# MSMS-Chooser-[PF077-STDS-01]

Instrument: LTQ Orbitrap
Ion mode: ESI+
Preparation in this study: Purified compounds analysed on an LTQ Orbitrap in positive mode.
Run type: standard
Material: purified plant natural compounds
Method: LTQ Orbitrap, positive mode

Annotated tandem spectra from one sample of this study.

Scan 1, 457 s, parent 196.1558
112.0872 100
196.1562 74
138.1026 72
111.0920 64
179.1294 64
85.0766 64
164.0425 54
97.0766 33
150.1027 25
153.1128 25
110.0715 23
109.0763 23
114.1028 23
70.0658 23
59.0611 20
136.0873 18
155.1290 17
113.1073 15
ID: Ion formula C9H18N5+; adduct and structure open. Estimated probability 0.98.
Annotated peaks: 59.0611 C2H7N2+ | 70.0658 C4H8N+ | 85.0766 C4H9N2+ | 97.0766 C5H9N2+ loss of C4H9N3 | 109.0763 C6H9N2+ loss of C3H9N3 | 110.0715 C5H8N3+ loss of C4H10N2 | 111.0920 C6H11N2+ loss of C3H7N3 | 112.0872 C5H10N3+ loss of C4H8N2 | 113.1073 C6H13N2+ loss of C3H5N3 | 114.1028 C5H12N3+ loss of C4H6N2 | 136.0873 C7H10N3+ loss of C2H8N2 | 138.1026 C7H12N3+ loss of C2H6N2 | 150.1027 C8H12N3+ loss of CH6N2 | 153.1128 C7H13N4+ loss of C2H5N | 155.1290 C7H15N4+ loss of C2H3N | 179.1294 C9H15N4+ loss of NH3 | 196.1562 C9H18N5+ (precursor)

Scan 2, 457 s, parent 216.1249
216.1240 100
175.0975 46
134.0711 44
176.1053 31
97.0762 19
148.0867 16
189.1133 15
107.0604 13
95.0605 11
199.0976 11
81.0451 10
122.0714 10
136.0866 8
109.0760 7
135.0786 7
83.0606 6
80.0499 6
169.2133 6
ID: Ion formula C11H14N5+; adduct and structure open. Estimated probability 1.00.
Annotated peaks: 80.0499 C5H6N+ | 81.0451 C4H5N2+ | 83.0606 C4H7N2+ | 95.0605 C5H7N2+ | 97.0762 C5H9N2+ | 107.0604 C6H7N2+ | 109.0760 C6H9N2+ | 122.0714 C6H8N3+ loss of C5H6N2 | 134.0711 C7H8N3+ loss of C4H6N2 | 136.0866 C7H10N3+ loss of C4H4N2 | 148.0867 C8H10N3+ loss of C3H4N2 | 175.0975 C9H11N4+ loss of C2H3N | 189.1133 C10H13N4+ loss of HCN | 199.0976 C11H11N4+ loss of NH3 | 216.1240 C11H14N5+ (precursor)

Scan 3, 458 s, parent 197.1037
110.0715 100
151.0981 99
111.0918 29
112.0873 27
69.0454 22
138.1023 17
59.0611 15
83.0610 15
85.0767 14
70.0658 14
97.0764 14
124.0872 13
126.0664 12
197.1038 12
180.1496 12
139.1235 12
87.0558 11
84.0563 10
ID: Ion formula C8H13N4O2+; adduct and structure open. Estimated probability 0.96.
Annotated peaks: 59.0611 C2H7N2+ | 69.0454 C3H5N2+ | 70.0658 C4H8N+ | 83.0610 C4H7N2+ | 84.0563 C3H6N3+ | 85.0767 C4H9N2+ | 87.0558 C3H7N2O+ | 97.0764 C5H9N2+ | 110.0715 C5H8N3+ loss of C3H5NO2 | 111.0918 C6H11N2+ loss of C2H2N2O2 | 112.0873 C5H10N3+ loss of C3H3NO2 | 124.0872 C6H10N3+ loss of C2H3NO2 | 126.0664 C5H8N3O+ loss of C3H5NO | 138.1023 C7H12N3+ loss of CHNO2 | 151.0981 C7H11N4+ loss of CH2O2 | 197.1038 C8H13N4O2+ (precursor)

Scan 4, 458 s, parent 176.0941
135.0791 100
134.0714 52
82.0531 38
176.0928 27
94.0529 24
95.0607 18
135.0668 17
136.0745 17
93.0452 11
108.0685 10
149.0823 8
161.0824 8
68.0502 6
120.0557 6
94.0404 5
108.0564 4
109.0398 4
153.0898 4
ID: Ion formula C8H10N5+; adduct and structure open. Estimated probability 0.99.
Annotated peaks: 68.0502 C4H6N+ | 93.0452 C5H5N2+ loss of C3H5N3 | 94.0404 C4H4N3+ loss of C4H6N2 | 95.0607 C5H7N2+ loss of C3H3N3 | 108.0564 C5H6N3+ loss of C3H4N2 | 120.0557 C6H6N3+ loss of C2H4N2 | 134.0714 C7H8N3+ loss of CH2N2 | 135.0668 C6H7N4+ loss of C2H3N | 149.0823 C7H9N4+ loss of HCN | 176.0928 C8H10N5+ (precursor)

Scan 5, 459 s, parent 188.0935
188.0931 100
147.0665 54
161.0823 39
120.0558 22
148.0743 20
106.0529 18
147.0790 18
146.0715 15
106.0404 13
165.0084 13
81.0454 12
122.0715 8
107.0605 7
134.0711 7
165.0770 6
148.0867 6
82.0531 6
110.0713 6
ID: Ion formula C9H10N5+; adduct and structure open. Estimated probability 0.98.
Annotated peaks: 81.0454 C4H5N2+ | 106.0404 C5H4N3+ loss of C4H6N2 | 107.0605 C6H7N2+ loss of C3H3N3 | 110.0713 C5H8N3+ loss of C4H2N2 | 120.0558 C6H6N3+ loss of C3H4N2 | 122.0715 C6H8N3+ loss of C3H2N2 | 134.0711 C7H8N3+ loss of C2H2N2 | 146.0715 C8H8N3+ loss of CH2N2 | 147.0665 C7H7N4+ loss of C2H3N | 148.0867 C8H10N3+ loss of CN2 | 161.0823 C8H9N4+ loss of HCN | 188.0931 C9H10N5+ (precursor)

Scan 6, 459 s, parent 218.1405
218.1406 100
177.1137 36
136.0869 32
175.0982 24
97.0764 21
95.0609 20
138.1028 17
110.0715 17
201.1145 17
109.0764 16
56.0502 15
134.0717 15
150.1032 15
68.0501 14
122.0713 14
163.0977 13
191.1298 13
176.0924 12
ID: Tentative composition C11H16N5+. Estimated probability 0.88.
Annotated peaks: 56.0502 C3H6N+ | 68.0501 C4H6N+ | 95.0609 C5H7N2+ | 97.0764 C5H9N2+ | 109.0764 C6H9N2+ | 110.0715 C5H8N3+ | 122.0713 C6H8N3+ loss of C5H8N2 | 134.0717 C7H8N3+ loss of C4H8N2 | 136.0869 C7H10N3+ loss of C4H6N2 | 138.1028 C7H12N3+ loss of C4H4N2 | 150.1032 C8H12N3+ loss of C3H4N2 | 163.0977 C8H11N4+ loss of C3H5N | 175.0982 C9H11N4+ loss of C2H5N | 176.0924 C8H10N5+ loss of C3H6 | 191.1298 C10H15N4+ loss of HCN | 201.1145 C11H13N4+ loss of NH3 | 218.1406 C11H16N5+ (precursor)

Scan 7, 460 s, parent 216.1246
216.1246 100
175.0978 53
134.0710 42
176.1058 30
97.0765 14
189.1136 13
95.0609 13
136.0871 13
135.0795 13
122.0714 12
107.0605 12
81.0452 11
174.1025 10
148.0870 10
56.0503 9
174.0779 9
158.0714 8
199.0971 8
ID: Ion formula C11H14N5+; adduct and structure open. Estimated probability 1.00.
Annotated peaks: 56.0503 C3H6N+ | 81.0452 C4H5N2+ | 95.0609 C5H7N2+ | 97.0765 C5H9N2+ | 107.0605 C6H7N2+ | 122.0714 C6H8N3+ loss of C5H6N2 | 134.0710 C7H8N3+ loss of C4H6N2 | 136.0871 C7H10N3+ loss of C4H4N2 | 148.0870 C8H10N3+ loss of C3H4N2 | 158.0714 C9H8N3+ loss of C2H6N2 | 174.0779 C8H8N5+ loss of C3H6 | 174.1025 C10H12N3+ loss of CH2N2 | 175.0978 C9H11N4+ loss of C2H3N | 189.1136 C10H13N4+ loss of HCN | 199.0971 C11H11N4+ loss of NH3 | 216.1246 C11H14N5+ (precursor)

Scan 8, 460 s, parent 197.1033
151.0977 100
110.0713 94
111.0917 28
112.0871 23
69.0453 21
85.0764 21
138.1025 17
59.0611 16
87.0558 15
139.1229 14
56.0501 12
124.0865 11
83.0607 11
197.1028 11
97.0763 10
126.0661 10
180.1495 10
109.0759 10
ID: Ion formula C8H13N4O2+; adduct and structure open. Estimated probability 0.96.
Annotated peaks: 56.0501 C3H6N+ | 59.0611 C2H7N2+ | 69.0453 C3H5N2+ | 83.0607 C4H7N2+ | 85.0764 C4H9N2+ | 87.0558 C3H7N2O+ | 97.0763 C5H9N2+ | 109.0759 C6H9N2+ loss of C2H4N2O2 | 110.0713 C5H8N3+ loss of C3H5NO2 | 111.0917 C6H11N2+ loss of C2H2N2O2 | 112.0871 C5H10N3+ loss of C3H3NO2 | 124.0865 C6H10N3+ loss of C2H3NO2 | 126.0661 C5H8N3O+ loss of C3H5NO | 138.1025 C7H12N3+ loss of CHNO2 | 151.0977 C7H11N4+ loss of CH2O2 | 197.1028 C8H13N4O2+ (precursor)

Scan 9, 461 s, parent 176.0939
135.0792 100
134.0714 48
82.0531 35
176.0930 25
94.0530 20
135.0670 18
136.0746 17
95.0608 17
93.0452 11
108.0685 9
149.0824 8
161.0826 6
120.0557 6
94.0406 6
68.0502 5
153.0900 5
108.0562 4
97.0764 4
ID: Ion formula C8H10N5+; adduct and structure open. Estimated probability 0.99.
Annotated peaks: 68.0502 C4H6N+ | 93.0452 C5H5N2+ loss of C3H5N3 | 94.0406 C4H4N3+ loss of C4H6N2 | 95.0608 C5H7N2+ loss of C3H3N3 | 108.0562 C5H6N3+ loss of C3H4N2 | 120.0557 C6H6N3+ loss of C2H4N2 | 134.0714 C7H8N3+ loss of CH2N2 | 135.0670 C6H7N4+ loss of C2H3N | 149.0824 C7H9N4+ loss of HCN | 176.0930 C8H10N5+ (precursor)

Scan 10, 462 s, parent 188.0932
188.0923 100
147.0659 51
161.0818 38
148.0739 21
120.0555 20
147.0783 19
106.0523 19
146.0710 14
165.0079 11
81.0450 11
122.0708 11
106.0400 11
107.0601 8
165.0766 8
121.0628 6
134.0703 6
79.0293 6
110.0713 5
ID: Ion formula C9H10N5+; adduct and structure open. Estimated probability 0.98.
Annotated peaks: 79.0293 C4H3N2+ | 81.0450 C4H5N2+ | 106.0400 C5H4N3+ loss of C4H6N2 | 107.0601 C6H7N2+ loss of C3H3N3 | 110.0713 C5H8N3+ loss of C4H2N2 | 120.0555 C6H6N3+ loss of C3H4N2 | 122.0708 C6H8N3+ loss of C3H2N2 | 134.0703 C7H8N3+ loss of C2H2N2 | 146.0710 C8H8N3+ loss of CH2N2 | 147.0659 C7H7N4+ loss of C2H3N | 161.0818 C8H9N4+ loss of HCN | 188.0923 C9H10N5+ (precursor)

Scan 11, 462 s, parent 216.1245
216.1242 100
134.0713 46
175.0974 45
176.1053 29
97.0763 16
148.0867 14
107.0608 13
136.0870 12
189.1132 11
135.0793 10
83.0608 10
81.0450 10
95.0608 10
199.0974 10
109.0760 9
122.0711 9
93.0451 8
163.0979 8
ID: Ion formula C11H14N5+; adduct and structure open. Estimated probability 1.00.
Annotated peaks: 81.0450 C4H5N2+ | 83.0608 C4H7N2+ | 93.0451 C5H5N2+ | 95.0608 C5H7N2+ | 97.0763 C5H9N2+ | 107.0608 C6H7N2+ | 109.0760 C6H9N2+ | 122.0711 C6H8N3+ loss of C5H6N2 | 134.0713 C7H8N3+ loss of C4H6N2 | 136.0870 C7H10N3+ loss of C4H4N2 | 148.0867 C8H10N3+ loss of C3H4N2 | 163.0979 C8H11N4+ loss of C3H3N | 175.0974 C9H11N4+ loss of C2H3N | 189.1132 C10H13N4+ loss of HCN | 199.0974 C11H11N4+ loss of NH3 | 216.1242 C11H14N5+ (precursor)

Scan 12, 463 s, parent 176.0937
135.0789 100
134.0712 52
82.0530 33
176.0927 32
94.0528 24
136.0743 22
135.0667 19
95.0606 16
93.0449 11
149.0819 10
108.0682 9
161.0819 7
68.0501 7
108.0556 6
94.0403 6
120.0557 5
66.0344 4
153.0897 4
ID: Ion formula C8H10N5+; adduct and structure open. Estimated probability 0.99.
Annotated peaks: 66.0344 C4H4N+ | 68.0501 C4H6N+ | 93.0449 C5H5N2+ loss of C3H5N3 | 94.0403 C4H4N3+ loss of C4H6N2 | 95.0606 C5H7N2+ loss of C3H3N3 | 108.0556 C5H6N3+ loss of C3H4N2 | 120.0557 C6H6N3+ loss of C2H4N2 | 134.0712 C7H8N3+ loss of CH2N2 | 135.0667 C6H7N4+ loss of C2H3N | 149.0819 C7H9N4+ loss of HCN | 176.0927 C8H10N5+ (precursor)
